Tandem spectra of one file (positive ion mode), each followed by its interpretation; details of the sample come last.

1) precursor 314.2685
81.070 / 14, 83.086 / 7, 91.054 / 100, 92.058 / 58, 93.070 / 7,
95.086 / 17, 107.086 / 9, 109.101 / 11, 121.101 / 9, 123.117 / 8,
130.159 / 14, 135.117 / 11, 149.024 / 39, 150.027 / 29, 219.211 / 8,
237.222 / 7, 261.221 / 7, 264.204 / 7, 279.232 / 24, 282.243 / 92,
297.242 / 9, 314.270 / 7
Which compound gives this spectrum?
Ion C18H36NO3+, likely [M+H]+ of C18H35NO3; structure open. Confidence 0.93. RT = 10.5 min.
Peak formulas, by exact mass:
314.270 precursor
297.242 C18H33O3+ (NH3 lost)
282.243 C17H32NO2+ (CH4O lost)
279.232 C18H31O2+ (H2O + NH3 lost)
261.221 C18H29O+ (2 H2O + NH3 lost)
237.222 C16H29O+ (C2H7NO2 lost)
219.211 C16H27+ (C2H9NO3 lost)
135.117 C10H15+ (C8H21NO3 lost)
130.159 C8H20N+ (C10H16O3 lost)
123.117 C9H15+ (C9H21NO3 lost)
121.101 C9H13+ (C9H23NO3 lost)
109.101 C8H13+
107.086 C8H11+
95.086 C7H11+
93.070 C7H9+
91.054 C7H7+
83.086 C6H11+
81.070 C6H9+

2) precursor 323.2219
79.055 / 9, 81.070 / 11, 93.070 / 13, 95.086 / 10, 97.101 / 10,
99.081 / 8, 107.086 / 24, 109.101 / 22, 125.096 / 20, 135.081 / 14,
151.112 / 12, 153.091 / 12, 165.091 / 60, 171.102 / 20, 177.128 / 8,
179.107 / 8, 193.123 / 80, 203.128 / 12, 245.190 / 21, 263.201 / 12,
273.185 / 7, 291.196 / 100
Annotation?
The ion is C19H31O4+. Confidence 1.00. RT = 10.8 min.
Peak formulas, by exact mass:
291.196 C18H27O3+ (CH4O lost)
273.185 C18H25O2+ (CH6O2 lost)
263.201 C17H27O2+ (C2H4O2 lost)
245.190 C17H25O+ (C2H6O3 lost)
203.128 C10H19O4+ (C9H12 lost)
193.123 C12H17O2+ (C7H14O2 lost)
179.107 C11H15O2+ (C8H16O2 lost)
177.128 C12H17O+ (C7H14O3 lost)
171.102 C9H15O3+ (C10H16O lost)
165.091 C10H13O2+ (C9H18O2 lost)
153.091 C9H13O2+ (C10H18O2 lost)
151.112 C10H15O+ (C9H16O3 lost)
135.081 C9H11O+ (C10H20O3 lost)
125.096 C8H13O+ (C11H18O3 lost)
109.101 C8H13+
107.086 C8H11+
99.081 C6H11O+
97.101 C7H13+
95.086 C7H11+
93.070 C7H9+
81.070 C6H9+
79.055 C6H7+

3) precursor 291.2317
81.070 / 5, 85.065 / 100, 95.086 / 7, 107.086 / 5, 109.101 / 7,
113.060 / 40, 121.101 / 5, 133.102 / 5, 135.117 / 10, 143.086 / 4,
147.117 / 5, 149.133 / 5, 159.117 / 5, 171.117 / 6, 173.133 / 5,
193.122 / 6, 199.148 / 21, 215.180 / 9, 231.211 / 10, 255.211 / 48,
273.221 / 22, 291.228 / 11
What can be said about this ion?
Ion C19H31O2+, likely [M+H]+ of C19H30O2; structure open. Confidence 0.76. RT = 10.8 min.
Peak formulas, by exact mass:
273.221 C19H29O+ (H2O lost)
255.211 C19H27+ (2 H2O lost)
231.211 C17H27+ (C2H4O2 lost)
215.180 C16H23+ (C3H8O2 lost)
193.122 C12H17O2+ (C7H14 lost)
173.133 C13H17+ (C6H14O2 lost)
159.117 C12H15+ (C7H16O2 lost)
149.133 C11H17+ (C8H14O2 lost)
147.117 C11H15+ (C8H16O2 lost)
143.086 C11H11+ (C8H20O2 lost)
135.117 C10H15+ (C9H16O2 lost)
133.102 C10H13+ (C9H18O2 lost)
121.101 C9H13+ (C10H18O2 lost)
113.060 C6H9O2+ (C13H22 lost)
109.101 C8H13+ (C11H18O2 lost)
107.086 C8H11+ (C11H20O2 lost)
95.086 C7H11+ (C12H20O2 lost)
85.065 C5H9O+
81.070 C6H9+

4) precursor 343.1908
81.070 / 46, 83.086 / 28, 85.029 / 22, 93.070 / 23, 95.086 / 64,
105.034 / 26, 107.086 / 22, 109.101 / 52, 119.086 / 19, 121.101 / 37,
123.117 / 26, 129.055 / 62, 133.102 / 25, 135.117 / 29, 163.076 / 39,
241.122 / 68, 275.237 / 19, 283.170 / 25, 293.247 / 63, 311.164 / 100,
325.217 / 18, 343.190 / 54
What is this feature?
The ion is C21H27O4+. Confidence 0.98. RT = 10.5 min.
Peak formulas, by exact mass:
343.190 precursor
311.164 C20H23O3+ (CH4O lost)
283.170 C19H23O2+ (C2H4O2 lost)
241.122 C16H17O2+ (C5H10O2 lost)
163.076 C10H11O2+ (C11H16O2 lost)
135.117 C10H15+
133.102 C10H13+
129.055 C6H9O3+
123.117 C9H15+
121.101 C9H13+
119.086 C9H11+
109.101 C8H13+
107.086 C8H11+
105.034 C7H5O+
95.086 C7H11+
93.070 C7H9+
85.029 C4H5O2+
83.086 C6H11+
81.070 C6H9+

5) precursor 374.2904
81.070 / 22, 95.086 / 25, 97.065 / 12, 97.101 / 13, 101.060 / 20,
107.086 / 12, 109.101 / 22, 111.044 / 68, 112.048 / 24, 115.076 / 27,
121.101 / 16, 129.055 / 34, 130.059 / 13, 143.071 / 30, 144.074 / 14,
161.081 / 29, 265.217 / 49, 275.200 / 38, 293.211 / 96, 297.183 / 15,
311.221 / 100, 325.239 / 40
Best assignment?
Ion C20H40NO5+, likely [M+NH4]+ of C20H36O5; structure open. Confidence 0.91. RT = 10.8 min.
Peak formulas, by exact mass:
325.239 C19H33O4+ (CH7NO lost)
311.221 C18H31O4+ (C2H9NO lost)
293.211 C18H29O3+ (C2H11NO2 lost)
275.200 C18H27O2+ (C2H13NO3 lost)
265.217 C17H29O2+ (C3H11NO3 lost)
161.081 C7H13O4+
143.071 C7H11O3+
129.055 C6H9O3+
121.101 C9H13+
115.076 C6H11O2+
111.044 C6H7O2+
109.101 C8H13+
107.086 C8H11+
101.060 C5H9O2+
97.101 C7H13+
97.065 C6H9O+
95.086 C7H11+
81.070 C6H9+

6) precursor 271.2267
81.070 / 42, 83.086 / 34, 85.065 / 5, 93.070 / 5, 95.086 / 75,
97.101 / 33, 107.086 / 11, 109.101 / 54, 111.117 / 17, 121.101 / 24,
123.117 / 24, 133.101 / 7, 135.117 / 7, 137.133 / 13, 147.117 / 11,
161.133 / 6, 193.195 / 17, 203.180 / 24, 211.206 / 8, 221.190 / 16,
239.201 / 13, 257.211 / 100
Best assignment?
The ion is C16H31O3+. Confidence 1.00. RT = 10.7 min.
Peak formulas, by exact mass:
257.211 C15H29O3+ (CH2 lost)
239.201 C15H27O2+ (CH4O lost)
221.190 C15H25O+ (CH6O2 lost)
211.206 C14H27O+ (C2H4O2 lost)
203.180 C15H23+ (CH8O3 lost)
193.195 C14H25+ (C2H6O3 lost)
147.117 C11H15+ (C5H16O3 lost)
137.133 C10H17+ (C6H14O3 lost)
135.117 C10H15+ (C6H16O3 lost)
133.101 C10H13+ (C6H18O3 lost)
123.117 C9H15+ (C7H16O3 lost)
121.101 C9H13+ (C7H18O3 lost)
111.117 C8H15+ (C8H16O3 lost)
109.101 C8H13+ (C8H18O3 lost)
107.086 C8H11+ (C8H20O3 lost)
97.101 C7H13+ (C9H18O3 lost)
95.086 C7H11+ (C9H20O3 lost)
93.070 C7H9+ (C9H22O3 lost)
85.065 C5H9O+ (C11H22O2 lost)
83.086 C6H11+ (C10H20O3 lost)
81.070 C6H9+ (C10H22O3 lost)

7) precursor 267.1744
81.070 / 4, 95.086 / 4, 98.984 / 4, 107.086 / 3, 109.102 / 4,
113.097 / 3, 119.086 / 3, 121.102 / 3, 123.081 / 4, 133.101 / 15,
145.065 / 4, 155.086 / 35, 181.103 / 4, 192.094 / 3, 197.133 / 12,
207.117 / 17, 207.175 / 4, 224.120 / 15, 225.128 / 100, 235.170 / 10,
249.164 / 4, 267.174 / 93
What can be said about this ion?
The ion is C19H23O+. Confidence 1.00. RT = 10.7 min.
Peak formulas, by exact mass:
267.174 precursor
249.164 C19H21+ (H2O lost)
225.128 C16H17O+ (C3H6 lost)
224.120 C16H16O+•
207.117 C16H15+ (C3H8O lost)
197.133 C15H17+ (C4H6O lost)
155.086 C12H11+ (C7H12O lost)
133.101 C10H13+ (C9H10O lost)
109.102 C8H13+ (C11H10O lost)
95.086 C7H11+ (C12H12O lost)
81.070 C6H9+ (C13H14O lost)

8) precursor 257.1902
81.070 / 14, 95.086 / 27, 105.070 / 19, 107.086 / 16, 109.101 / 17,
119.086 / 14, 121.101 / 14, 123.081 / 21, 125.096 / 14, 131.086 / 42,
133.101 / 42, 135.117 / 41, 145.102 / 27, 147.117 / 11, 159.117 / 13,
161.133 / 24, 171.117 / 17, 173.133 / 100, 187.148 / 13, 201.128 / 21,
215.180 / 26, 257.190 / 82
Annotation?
The ion is C18H25O+. Confidence 1.00. RT = 10.7 min.
Peak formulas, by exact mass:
257.190 precursor
215.180 C16H23+ (C2H2O lost)
201.128 C14H17O+ (C4H8 lost)
187.148 C14H19+ (C4H6O lost)
173.133 C13H17+ (C5H8O lost)
171.117 C13H15+ (C5H10O lost)
161.133 C12H17+ (C6H8O lost)
159.117 C12H15+ (C6H10O lost)
147.117 C11H15+ (C7H10O lost)
145.102 C11H13+ (C7H12O lost)
135.117 C10H15+ (C8H10O lost)
133.101 C10H13+ (C8H12O lost)
131.086 C10H11+ (C8H14O lost)
125.096 C8H13O+ (C10H12 lost)
123.081 C8H11O+ (C10H14 lost)
121.101 C9H13+ (C9H12O lost)
119.086 C9H11+ (C9H14O lost)
109.101 C8H13+ (C10H12O lost)
107.086 C8H11+ (C10H14O lost)
105.070 C8H9+ (C10H16O lost)
95.086 C7H11+ (C11H14O lost)
81.070 C6H9+ (C12H16O lost)

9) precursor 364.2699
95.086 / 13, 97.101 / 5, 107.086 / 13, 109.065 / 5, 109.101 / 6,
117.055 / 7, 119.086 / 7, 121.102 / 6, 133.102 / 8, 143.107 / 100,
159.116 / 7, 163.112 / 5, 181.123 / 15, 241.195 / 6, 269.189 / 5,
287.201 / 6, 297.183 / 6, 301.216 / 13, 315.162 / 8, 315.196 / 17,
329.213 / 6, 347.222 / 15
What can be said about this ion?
Ion C18H38NO6+, likely [M+NH4]+ of C18H34O6; structure open. Confidence 0.90. RT = 10.5 min.
Peak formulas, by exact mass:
181.123 C11H17O2+ (C7H21NO4 lost)
163.112 C11H15O+
159.116 C12H15+
143.107 C8H15O2+
133.102 C10H13+
121.102 C9H13+
119.086 C9H11+
117.055 C5H9O3+
109.101 C8H13+
109.065 C7H9O+
107.086 C8H11+
97.101 C7H13+
95.086 C7H11+

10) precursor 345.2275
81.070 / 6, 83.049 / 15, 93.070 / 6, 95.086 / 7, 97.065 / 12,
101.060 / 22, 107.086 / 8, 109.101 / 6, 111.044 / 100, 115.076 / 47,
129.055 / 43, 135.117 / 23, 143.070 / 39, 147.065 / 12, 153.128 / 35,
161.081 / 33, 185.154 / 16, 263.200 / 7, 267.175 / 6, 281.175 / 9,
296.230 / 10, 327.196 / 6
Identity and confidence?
Ion C18H33O6+, likely [M+H]+ of C18H32O6; structure open. Class: Fatty Acyls. Confidence 0.99. RT = 10.4 min.
Peak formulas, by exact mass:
281.175 C16H25O4+ (C2H8O2 lost)
263.200 C17H27O2+ (CH6O4 lost)
185.154 C11H21O2+ (C7H12O4 lost)
161.081 C7H13O4+ (C11H20O2 lost)
153.128 C10H17O+ (C8H16O5 lost)
147.065 C6H11O4+ (C12H22O2 lost)
143.070 C7H11O3+
135.117 C10H15+
129.055 C6H9O3+
115.076 C6H11O2+
111.044 C6H7O2+
109.101 C8H13+
107.086 C8H11+
101.060 C5H9O2+
97.065 C6H9O+
95.086 C7H11+
93.070 C7H9+
83.049 C5H7O+
81.070 C6H9+

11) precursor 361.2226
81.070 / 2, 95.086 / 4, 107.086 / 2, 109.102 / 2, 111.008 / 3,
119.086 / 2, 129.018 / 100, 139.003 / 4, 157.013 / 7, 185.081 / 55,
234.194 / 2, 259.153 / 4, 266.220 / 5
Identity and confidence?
[M+H]+ of C18H32O7: Tributyl citrate, CCCCOC(=O)CC(O)(CC(=O)OCCCC)C(=O)OCCCC, or an isomer much like it. Class: Carboxylic acids and derivatives. Confidence 0.99. RT = 10.5 min.
Chance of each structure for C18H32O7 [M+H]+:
Tributyl citrate, CCCCOC(=O)CC(O)(CC(=O)OCCCC)C(=O)OCCCC (29%)
tris(2-methylpropyl) 2-hydroxypropane-1,2,3-tricarboxylate, CC(C)COC(=O)CC(O)(CC(=O)OCC(C)C)C(=O)OCC(C)C (4%)
other (67%)
Peak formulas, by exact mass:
259.153 C13H23O5+ (C5H10O2 lost)
185.081 C9H13O4+ (C9H20O3 lost)
157.013 C6H5O5+
129.018 C5H5O4+

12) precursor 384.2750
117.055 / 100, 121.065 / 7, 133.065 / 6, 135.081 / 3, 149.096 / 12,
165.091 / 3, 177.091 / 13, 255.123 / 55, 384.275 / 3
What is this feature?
The ion is C21H38NO5+. Confidence 1.00. RT = 10.8 min.
Peak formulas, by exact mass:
384.275 precursor
255.123 C13H19O5+ (C8H19N lost)
177.091 C11H13O2+
149.096 C10H13O+
133.065 C9H9O+
121.065 C8H9O+
117.055 C5H9O3+

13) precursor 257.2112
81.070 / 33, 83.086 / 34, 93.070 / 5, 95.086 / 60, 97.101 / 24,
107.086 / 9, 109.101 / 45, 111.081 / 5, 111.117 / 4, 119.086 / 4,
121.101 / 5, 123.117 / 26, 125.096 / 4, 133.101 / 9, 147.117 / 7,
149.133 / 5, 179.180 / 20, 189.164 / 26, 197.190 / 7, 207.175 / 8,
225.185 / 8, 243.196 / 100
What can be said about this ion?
Ion C15H29O3+, likely [M+H]+ of C15H28O3; structure open. Confidence 0.98. RT = 10.5 min.
Chance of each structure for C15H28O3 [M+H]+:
methyl 12-oxotetradecanoate, CCC(=O)CCCCCCCCCCC(=O)OC (15%)
other (85%)
Peak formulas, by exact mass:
243.196 C14H27O3+ (CH2 lost)
225.185 C14H25O2+ (CH4O lost)
207.175 C14H23O+ (CH6O2 lost)
197.190 C13H25O+ (C2H4O2 lost)
189.164 C14H21+ (CH8O3 lost)
179.180 C13H23+ (C2H6O3 lost)
133.101 C10H13+ (C5H16O3 lost)
123.117 C9H15+ (C6H14O3 lost)
121.101 C9H13+ (C6H16O3 lost)
119.086 C9H11+ (C6H18O3 lost)
111.117 C8H15+ (C7H14O3 lost)
111.081 C7H11O+ (C8H18O2 lost)
109.101 C8H13+ (C7H16O3 lost)
107.086 C8H11+ (C7H18O3 lost)
97.101 C7H13+ (C8H16O3 lost)
95.086 C7H11+ (C8H18O3 lost)
93.070 C7H9+ (C8H20O3 lost)
83.086 C6H11+ (C9H18O3 lost)
81.070 C6H9+ (C9H20O3 lost)

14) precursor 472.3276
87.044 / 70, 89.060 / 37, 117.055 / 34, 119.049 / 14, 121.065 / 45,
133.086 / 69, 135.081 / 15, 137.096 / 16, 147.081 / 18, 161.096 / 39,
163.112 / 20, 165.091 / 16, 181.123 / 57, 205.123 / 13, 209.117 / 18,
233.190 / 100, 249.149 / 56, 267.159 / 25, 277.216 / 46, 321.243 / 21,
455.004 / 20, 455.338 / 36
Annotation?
Ion C25H46NO7+, likely [M+NH4]+ of C25H42O7; structure open. Confidence 0.91. RT = 10.8 min.
Peak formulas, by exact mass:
321.243 C20H33O3+ (C5H13NO4 lost)
277.216 C18H29O2+ (C7H17NO5 lost)
267.159 C15H23O4+
249.149 C15H21O3+
233.190 C16H25O+
209.117 C12H17O3+
205.123 C13H17O2+
181.123 C11H17O2+
165.091 C10H13O2+
163.112 C11H15O+
161.096 C11H13O+
147.081 C10H11O+
137.096 C9H13O+
135.081 C9H11O+
121.065 C8H9O+
119.049 C8H7O+
117.055 C5H9O3+
87.044 C4H7O2+

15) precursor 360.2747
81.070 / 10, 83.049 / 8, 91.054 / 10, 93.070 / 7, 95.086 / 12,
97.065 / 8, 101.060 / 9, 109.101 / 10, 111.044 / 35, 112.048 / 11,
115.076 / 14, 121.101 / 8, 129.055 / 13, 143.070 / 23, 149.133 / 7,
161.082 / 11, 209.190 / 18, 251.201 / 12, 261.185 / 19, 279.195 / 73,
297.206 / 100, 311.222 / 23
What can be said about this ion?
Ion C19H38NO5+, likely [M+NH4]+ of C19H34O5; structure open. Confidence 0.94. RT = 10.6 min.
Peak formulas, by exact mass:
311.222 C18H31O4+ (CH7NO lost)
297.206 C17H29O4+ (C2H9NO lost)
279.195 C17H27O3+ (C2H11NO2 lost)
261.185 C17H25O2+ (C2H13NO3 lost)
251.201 C16H27O2+ (C3H11NO3 lost)
209.190 C14H25O+ (C5H13NO4 lost)
161.082 C7H13O4+ (C12H25NO lost)
149.133 C11H17+
143.070 C7H11O3+
129.055 C6H9O3+
121.101 C9H13+
115.076 C6H11O2+
111.044 C6H7O2+
109.101 C8H13+
101.060 C5H9O2+
97.065 C6H9O+
95.086 C7H11+
93.070 C7H9+
91.054 C7H7+
83.049 C5H7O+
81.070 C6H9+

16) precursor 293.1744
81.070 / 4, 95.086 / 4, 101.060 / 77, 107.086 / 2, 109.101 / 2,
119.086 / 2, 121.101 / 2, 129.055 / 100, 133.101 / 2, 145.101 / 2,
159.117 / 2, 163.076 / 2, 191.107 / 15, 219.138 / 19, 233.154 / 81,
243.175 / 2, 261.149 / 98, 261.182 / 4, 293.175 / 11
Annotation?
Ion C17H25O4+, likely [M+H]+ of C17H24O4; structure open. Confidence 1.00. RT = 10.6 min.
Chance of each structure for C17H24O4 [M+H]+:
COC(=O)CCCC(=O)c1cc(C(C)C)c(OC)cc1C (11%)
methyl 5-(4-ethoxy-2,3,6-trimethylphenyl)-5-oxopentanoate, CCOc1cc(C)c(C(=O)CCCC(=O)OC)c(C)c1C (6%)
other (83%)
Peak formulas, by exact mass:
293.175 precursor
261.149 C16H21O3+ (CH4O lost)
233.154 C15H21O2+ (C2H4O2 lost)
219.138 C14H19O2+ (C3H6O2 lost)
191.107 C12H15O2+ (C5H10O2 lost)
129.055 C6H9O3+ (C11H16O lost)
101.060 C5H9O2+ (C12H16O2 lost)

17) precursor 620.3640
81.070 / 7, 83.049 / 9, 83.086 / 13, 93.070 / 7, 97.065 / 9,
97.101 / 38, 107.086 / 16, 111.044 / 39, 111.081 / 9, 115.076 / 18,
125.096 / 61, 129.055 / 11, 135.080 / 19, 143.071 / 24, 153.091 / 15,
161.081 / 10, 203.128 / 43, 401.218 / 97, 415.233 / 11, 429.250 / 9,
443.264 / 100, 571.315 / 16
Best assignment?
Ion C30H54NO12+, likely [M+NH4]+ of C30H50O12; structure open. Confidence 1.00. RT = 10.6 min.
Peak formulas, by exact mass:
443.264 C23H39O8+ (C7H15NO4 lost)
429.250 C22H37O8+ (C8H17NO4 lost)
415.233 C21H35O8+
401.218 C20H33O8+
203.128 C10H19O4+
161.081 C7H13O4+
153.091 C9H13O2+
143.071 C7H11O3+
135.080 C9H11O+
129.055 C6H9O3+
125.096 C8H13O+
115.076 C6H11O2+
111.081 C7H11O+
111.044 C6H7O2+
107.086 C8H11+
97.101 C7H13+
97.065 C6H9O+
93.070 C7H9+
83.086 C6H11+
83.049 C5H7O+
81.070 C6H9+

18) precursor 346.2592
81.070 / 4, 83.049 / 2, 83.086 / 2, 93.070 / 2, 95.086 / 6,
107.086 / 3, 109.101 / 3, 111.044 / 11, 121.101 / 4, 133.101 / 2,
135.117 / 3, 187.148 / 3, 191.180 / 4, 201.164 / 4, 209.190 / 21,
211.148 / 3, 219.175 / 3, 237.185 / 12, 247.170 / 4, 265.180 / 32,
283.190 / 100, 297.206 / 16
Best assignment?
Ion C18H36NO5+, likely [M+NH4]+ of C18H32O5; structure open. Confidence 0.99. RT = 10.5 min.
Peak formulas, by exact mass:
297.206 C17H29O4+ (CH7NO lost)
283.190 C16H27O4+ (C2H9NO lost)
265.180 C16H25O3+ (C2H11NO2 lost)
247.170 C16H23O2+ (C2H13NO3 lost)
237.185 C15H25O2+ (C3H11NO3 lost)
209.190 C14H25O+ (C4H11NO4 lost)
121.101 C9H13+
111.044 C6H7O2+
95.086 C7H11+

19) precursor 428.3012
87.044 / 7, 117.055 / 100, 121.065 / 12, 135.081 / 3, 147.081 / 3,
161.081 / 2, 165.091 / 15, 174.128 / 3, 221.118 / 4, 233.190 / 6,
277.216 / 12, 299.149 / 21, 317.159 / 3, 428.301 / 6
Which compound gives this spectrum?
Ion C23H42NO6+, likely [M+NH4]+ of C23H38O6; structure open. Class: Benzene and substituted derivatives. Confidence 0.99. RT = 10.8 min.
Chance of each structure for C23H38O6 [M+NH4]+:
COC(=O)COCCOCCOCCOc1ccc(C(C)(C)CC(C)(C)C)cc1 (in silico) (20%)
CCCCCCCCc1ccc(OCCOCCOCCOCC(=O)OC)cc1 (4%)
other (76%)
Peak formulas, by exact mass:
428.301 precursor
299.149 C15H23O6+ (C8H19N lost)
277.216 C18H29O2+ (C5H13NO4 lost)
233.190 C16H25O+ (C7H17NO5 lost)
221.118 C13H17O3+
165.091 C10H13O2+
121.065 C8H9O+
117.055 C5H9O3+
87.044 C4H7O2+

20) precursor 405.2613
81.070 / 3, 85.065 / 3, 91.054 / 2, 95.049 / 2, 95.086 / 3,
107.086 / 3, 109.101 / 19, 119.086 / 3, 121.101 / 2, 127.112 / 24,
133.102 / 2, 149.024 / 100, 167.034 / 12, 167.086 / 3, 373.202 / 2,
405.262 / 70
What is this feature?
Ion C24H37O5+, likely [M+H]+ of C24H36O5; structure open. Confidence 0.97. RT = 10.4 min.
Chance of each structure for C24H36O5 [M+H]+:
2-O-octanoyl 1-O-octyl benzene-1,2-dicarboxylate, CCCCCCCCOC(=O)c1ccccc1C(=O)OC(=O)CCCCCCC (7%)
CCCCC(CC)COC(=O)c1ccccc1C(=O)OCC(CC)CCC(C)=O (in silico) (5%)
CCCCCCCCOC(=O)c1ccccc1C(=O)OCCCCCCCC=O (in silico) (3%)
other (85%)
Peak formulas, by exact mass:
405.262 precursor
167.034 C8H7O4+
149.024 C8H5O3+
127.112 C8H15O+
109.101 C8H13+

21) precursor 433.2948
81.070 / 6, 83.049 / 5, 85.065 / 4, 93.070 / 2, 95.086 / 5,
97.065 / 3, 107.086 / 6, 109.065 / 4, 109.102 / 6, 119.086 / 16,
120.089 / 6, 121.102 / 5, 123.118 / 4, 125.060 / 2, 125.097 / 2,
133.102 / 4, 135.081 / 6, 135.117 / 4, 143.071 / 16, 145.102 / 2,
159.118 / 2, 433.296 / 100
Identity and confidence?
The ion is C26H41O5+. Confidence 1.00. RT = 10.8 min.
Peak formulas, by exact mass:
433.296 precursor
145.102 C11H13+
143.071 C7H11O3+
135.117 C10H15+
135.081 C9H11O+
133.102 C10H13+
125.097 C8H13O+
125.060 C7H9O2+
123.118 C9H15+
121.102 C9H13+
119.086 C9H11+
109.102 C8H13+
109.065 C7H9O+
107.086 C8H11+
97.065 C6H9O+
95.086 C7H11+
93.070 C7H9+
85.065 C5H9O+
83.049 C5H7O+
81.070 C6H9+

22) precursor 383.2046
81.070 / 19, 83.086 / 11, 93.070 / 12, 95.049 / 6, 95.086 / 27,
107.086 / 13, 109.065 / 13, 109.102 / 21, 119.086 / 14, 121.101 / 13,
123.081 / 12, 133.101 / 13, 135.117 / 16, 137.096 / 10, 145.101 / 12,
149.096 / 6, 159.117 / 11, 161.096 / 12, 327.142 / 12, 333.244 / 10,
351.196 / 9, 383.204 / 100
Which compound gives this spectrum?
[M+Na]+ of C18H32O7: Tributyl citrate, CCCCOC(=O)CC(O)(CC(=O)OCCCC)C(=O)OCCCC, or an isomer much like it. This ion alone may not settle the call. Confidence 0.92. RT = 10.6 min.
Peak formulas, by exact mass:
383.204 precursor
327.142 C14H24NaO7+ (C4H8 lost)
161.096 C11H13O+
159.117 C12H15+
149.096 C10H13O+
145.101 C11H13+
137.096 C9H13O+
135.117 C10H15+
133.101 C10H13+
123.081 C8H11O+
121.101 C9H13+
119.086 C9H11+
109.102 C8H13+
109.065 C7H9O+
107.086 C8H11+
95.086 C7H11+
95.049 C6H7O+
93.070 C7H9+
83.086 C6H11+
81.070 C6H9+

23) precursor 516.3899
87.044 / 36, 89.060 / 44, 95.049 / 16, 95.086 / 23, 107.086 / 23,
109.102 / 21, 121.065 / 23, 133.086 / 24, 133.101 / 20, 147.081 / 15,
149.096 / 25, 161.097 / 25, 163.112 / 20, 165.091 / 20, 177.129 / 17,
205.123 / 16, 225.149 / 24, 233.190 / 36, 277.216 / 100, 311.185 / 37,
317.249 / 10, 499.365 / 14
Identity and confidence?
Ion formula probably C28H54NO7+. Confidence 0.88. RT = 10.8 min.
Peak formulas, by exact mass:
499.365 C28H51O7+ (NH3 lost)
277.216 C18H29O2+
233.190 C16H25O+
225.149 C13H21O3+
205.123 C13H17O2+
177.129 C12H17O+
165.091 C10H13O2+
163.112 C11H15O+
161.097 C11H13O+
149.096 C10H13O+
147.081 C10H11O+
133.101 C10H13+
121.065 C8H9O+
109.102 C8H13+
107.086 C8H11+
95.086 C7H11+
95.049 C6H7O+
87.044 C4H7O2+

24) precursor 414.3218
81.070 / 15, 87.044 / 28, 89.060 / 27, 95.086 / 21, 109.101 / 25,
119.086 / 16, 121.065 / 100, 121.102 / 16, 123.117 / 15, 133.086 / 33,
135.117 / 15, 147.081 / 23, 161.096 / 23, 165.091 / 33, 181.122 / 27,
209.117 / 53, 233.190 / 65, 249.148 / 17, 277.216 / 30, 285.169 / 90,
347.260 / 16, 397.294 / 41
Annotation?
The ion is C23H44NO5+. Confidence 1.00. RT = 10.6 min.
Peak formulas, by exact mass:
397.294 C23H41O5+ (NH3 lost)
347.260 C22H35O3+ (CH9NO2 lost)
285.169 C15H25O5+ (C8H19N lost)
209.117 C12H17O3+
181.122 C11H17O2+
165.091 C10H13O2+
161.096 C11H13O+
147.081 C10H11O+
135.117 C10H15+
123.117 C9H15+
121.102 C9H13+
121.065 C8H9O+
119.086 C9H11+
109.101 C8H13+
95.086 C7H11+
87.044 C4H7O2+
81.070 C6H9+

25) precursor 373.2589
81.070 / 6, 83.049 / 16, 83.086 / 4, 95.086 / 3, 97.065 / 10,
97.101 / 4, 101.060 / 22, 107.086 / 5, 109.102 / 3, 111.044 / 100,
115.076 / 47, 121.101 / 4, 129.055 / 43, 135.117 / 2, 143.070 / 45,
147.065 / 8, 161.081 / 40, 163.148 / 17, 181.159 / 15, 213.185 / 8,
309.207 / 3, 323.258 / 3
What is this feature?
Ion C20H37O6+, likely [M+H]+ of C20H36O6; structure open. Confidence 1.00. RT = 10.8 min.
Peak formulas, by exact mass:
213.185 C13H25O2+ (C7H12O4 lost)
181.159 C12H21O+ (C8H16O5 lost)
163.148 C12H19+
161.081 C7H13O4+
147.065 C6H11O4+
143.070 C7H11O3+
129.055 C6H9O3+
121.101 C9H13+
115.076 C6H11O2+
111.044 C6H7O2+
107.086 C8H11+
101.060 C5H9O2+
97.101 C7H13+
97.065 C6H9O+
83.086 C6H11+
83.049 C5H7O+
81.070 C6H9+

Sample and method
Source given for the study: environmental samples
Acquired on: Q-Exactive
Preparation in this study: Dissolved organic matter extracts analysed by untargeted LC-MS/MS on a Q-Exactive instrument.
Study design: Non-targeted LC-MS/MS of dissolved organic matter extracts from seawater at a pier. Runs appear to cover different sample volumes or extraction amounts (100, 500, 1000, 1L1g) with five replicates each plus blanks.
Sample metadata: method: Q-Exactive LC-MS/MS; material: seawater dissolved organic matter extract
Dataset: DOM Scripps Pier - 02162016
